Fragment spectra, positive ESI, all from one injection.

MsmsSpectrum(Id=1, PrecursorMz=444.3101, PrecursorCharge="1+", peaks={81.0698: (5, "C6H9+"), 93.0692: (3, "C7H9+"), 95.0850: (10, "C7H11+"), 107.0853: (5, "C8H11+"), 109.1006: (7, "C8H13+"), 119.0845: (3, "C9H11+"), 121.1005: (4, "C9H13+"), 123.1162: (5, "C9H15+"), 133.1012: (3, "C10H13+"), 135.1156: (6, "C10H15+"), 137.1319: (6, "C10H17+"), 145.1016: (3, "C11H13+"), 148.0750: (5, "C9H10NO+"), 149.1313: (4, "C11H17+"), 162.0905: (3, "C10H12NO+"), 178.0852: (5, "C10H12NO2+"), 191.1788: 7, 383.2586: (10, "C25H35O3+"), 384.2902: (15, "C25H38NO2+"), 385.2909: 6, 396.2899: (4, "C26H38NO2+"), 442.3253: 3, 444.3106: (100, "C27H42NO4+ precursor")})
Ion formula C27H42NO4+; adduct and structure open. Retention 13.7 min.

MsmsSpectrum(Id=2, PrecursorMz=411.2888, PrecursorCharge="1+", peaks={81.0690: (9, "C6H9+"), 95.0485: (13, "C6H7O+"), 95.0851: (23, "C7H11+"), 107.0851: (10, "C8H11+"), 109.1005: (15, "C8H13+"), 123.1162: (11, "C9H15+"), 125.1322: (11, "C9H17+"), 137.1313: (11, "C10H17+"), 145.1005: (10, "C11H13+"), 147.0788: 9, 157.0999: (13, "C12H13+"), 161.0953: (14, "C11H13O+"), 171.1158: (11, "C13H15+"), 185.1319: (9, "C14H17+"), 191.1788: 22, 199.1104: (10, "C14H15O+"), 201.1270: (9, "C14H17O+"), 213.1264: (100, "C15H17O+"), 214.1294: 15, 215.1415: (9, "C15H19O+"), 227.1420: (27, "C16H19O+"), 269.2253: (31, "C20H29+"), 351.2673: (92, "C25H35O+"), 352.2710: 25, 353.2818: (25, "C25H37O+"), 365.2466: (10, "C25H33O2+"), 383.2569: (22, "C25H35O3+"), 411.2894: (20, "C27H39O3+ precursor")})
Ion formula C27H39O3+; adduct and structure open. Retention 13.9 min.

MsmsSpectrum(Id=3, PrecursorMz=445.2941, PrecursorCharge="1+", peaks={81.0693: (8, "C6H9+"), 95.0850: (18, "C7H11+"), 109.1006: (18, "C8H13+"), 121.1011: (7, "C9H13+"), 123.1162: (14, "C9H15+"), 137.1321: (12, "C10H17+"), 143.0850: (6, "C11H11+"), 149.1317: (7, "C11H17+"), 157.1004: (8, "C12H13+"), 161.0591: (40, "C10H9O2+"), 175.0747: (21, "C11H11O2+"), 185.1318: (8, "C14H17+"), 187.0748: (6, "C12H11O2+"), 189.0899: (19, "C12H13O2+"), 191.1790: 14, 199.1482: (6, "C15H19+"), 201.0902: (7, "C13H13O2+"), 203.1060: (15, "C13H15O2+"), 215.1058: (6, "C14H15O2+"), 217.1211: (9, "C14H17O2+"), 229.1221: (13, "C15H17O2+"), 231.1372: (6, "C15H19O2+"), 243.1371: (15, "C16H19O2+"), 257.1530: (7, "C17H21O2+"), 367.2625: (100, "C25H35O2+"), 368.2659: 25, 427.2837: (13, "C27H39O4+"), 445.2946: (42, "C27H41O5+ precursor")})
Ion formula C27H41O5+; adduct and structure open. Retention 13.9 min.

MsmsSpectrum(Id=4, PrecursorMz=662.4736, PrecursorCharge="1+", peaks={86.0965: 2, 104.1059: 1, 124.9997: 4, 184.0729: (100, "C5H15NO4P+"), 185.0766: 6, 385.2744: 2, 439.3034: 2, 439.8037: 1, 452.3341: 1, 662.4769: (27, "C35H69NO8P+ precursor")})
PC 27:1, C35H68NO8P, [M+H]+; phosphatidylcholine by its class-specific fragments. Retention 13.9 min.

MsmsSpectrum(Id=5, PrecursorMz=460.3413, PrecursorCharge="1+", peaks={81.0689: (3, "C6H9+"), 95.0847: (6, "C7H11+"), 109.1003: (4, "C8H13+"), 119.0846: (3, "C9H11+"), 121.1005: (3, "C9H13+"), 123.1165: (3, "C9H15+"), 137.1319: (4, "C10H17+"), 152.0699: (3, "C8H10NO2+"), 154.0854: (4, "C8H12NO2+"), 161.0943: 3, 180.1008: (4, "C10H14NO2+"), 204.1013: (6, "C12H14NO2+"), 218.1169: (4, "C13H16NO2+"), 229.1944: (3, "C17H25+"), 240.1368: (4, "C16H18NO+"), 243.2104: (4, "C18H27+"), 254.1522: 4, 257.2259: (4, "C19H29+"), 272.1637: (5, "C17H22NO2+"), 274.1798: (4, "C17H24NO2+"), 286.1798: (5, "C18H24NO2+"), 353.2829: (4, "C25H37O+"), 378.2781: (12, "C26H36NO+"), 379.2828: 3, 410.3044: (51, "C27H40NO2+"), 411.3076: 13, 442.3307: (7, "C28H44NO3+"), 460.3410: (100, "C28H46NO4+ precursor")})
Ion formula C28H46NO4+; adduct and structure open. Class: Steroids and steroid derivatives. Retention 14.0 min.

MsmsSpectrum(Id=6, PrecursorMz=773.5713, PrecursorCharge="1+", peaks={95.0851: 1, 109.1010: 2, 123.1167: 2, 137.1320: 2, 151.1472: 2, 163.0764: 1, 177.0906: 1, 184.0733: (11, "C9H12O4+•"), 191.1791: 2, 205.1220: 2, 205.1945: 2, 217.1226: 2, 219.1377: 4, 231.1376: (6, "C15H19O2+"), 232.1414: 1, 233.1530: 3, 245.1536: (8, "C16H21O2+"), 246.1562: 2, 259.1696: 3, 273.1860: 3, 287.2007: 4, 313.2157: 2, 369.2793: (52, "C25H37O2+"), 370.2827: 14, 371.2859: 2, 387.2893: (100, "C25H39O3+"), 388.2931: 27, 389.2955: 4})
Ion formula C50H77O6+; adduct and structure open. Retention 14.1 min.

MsmsSpectrum(Id=7, PrecursorMz=409.2706, PrecursorCharge="1+", peaks={109.1011: (5, "C8H13+"), 213.1276: (6, "C15H17O+"), 350.2852: 5, 351.2679: (9, "C25H35O+"), 409.2724: (100, "C25H38NaO3+ precursor")})
Likely formula C25H38O3 ([M+Na]+, ion C25H38NaO3+). Another ion of the same compound would help confirm this. Retention 14.1 min.

MsmsSpectrum(Id=8, PrecursorMz=502.3882, PrecursorCharge="1+", peaks={81.0697: (6, "C6H9+"), 95.0848: (16, "C7H11+"), 105.0688: (6, "C8H9+"), 107.0846: (5, "C8H11+"), 109.1007: (14, "C8H13+"), 121.1012: (6, "C9H13+"), 123.1166: (6, "C9H15+"), 135.1164: (6, "C10H15+"), 137.1326: (10, "C10H17+"), 177.1631: (5, "C13H21+"), 191.1794: 8, 204.1011: (7, "C12H14NO2+"), 260.1643: (9, "C16H22NO2+"), 314.2108: (6, "C20H28NO2+"), 316.2257: (7, "C20H30NO2+"), 328.2271: (5, "C21H30NO2+"), 396.2906: 16, 422.2679: 9, 438.3380: (6, "C29H44NO2+"), 452.3520: (100, "C30H46NO2+"), 453.3556: 32, 454.3572: 6, 470.3255: 6, 470.3620: (53, "C30H48NO3+"), 471.3656: 16, 484.3778: (5, "C31H50NO3+"), 500.3723: 7, 502.3875: (29, "C31H52NO4+ precursor")})
Ion formula C31H52NO4+; adduct and structure open. Retention 14.1 min.

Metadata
Sample origin: Hyrtios (sponge)
Study design: Marine sponges of many genera from several tropical locations were profiled by LC-MS/MS to study bromotyrosine alkaloids and their link to the microbiome. The design is observational, comparing sponge genera, with technical replicate injections per specimen.
Preparation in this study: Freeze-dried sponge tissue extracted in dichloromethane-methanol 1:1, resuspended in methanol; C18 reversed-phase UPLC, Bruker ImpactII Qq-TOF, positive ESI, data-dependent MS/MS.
Setting: Solomon Islands
Extract: dichloromethane-methanol (1:1)
Material: frozen sponge tissue
Method: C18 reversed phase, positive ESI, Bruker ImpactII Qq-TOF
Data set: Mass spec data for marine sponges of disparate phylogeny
Tags: Marine sponge, Natural products
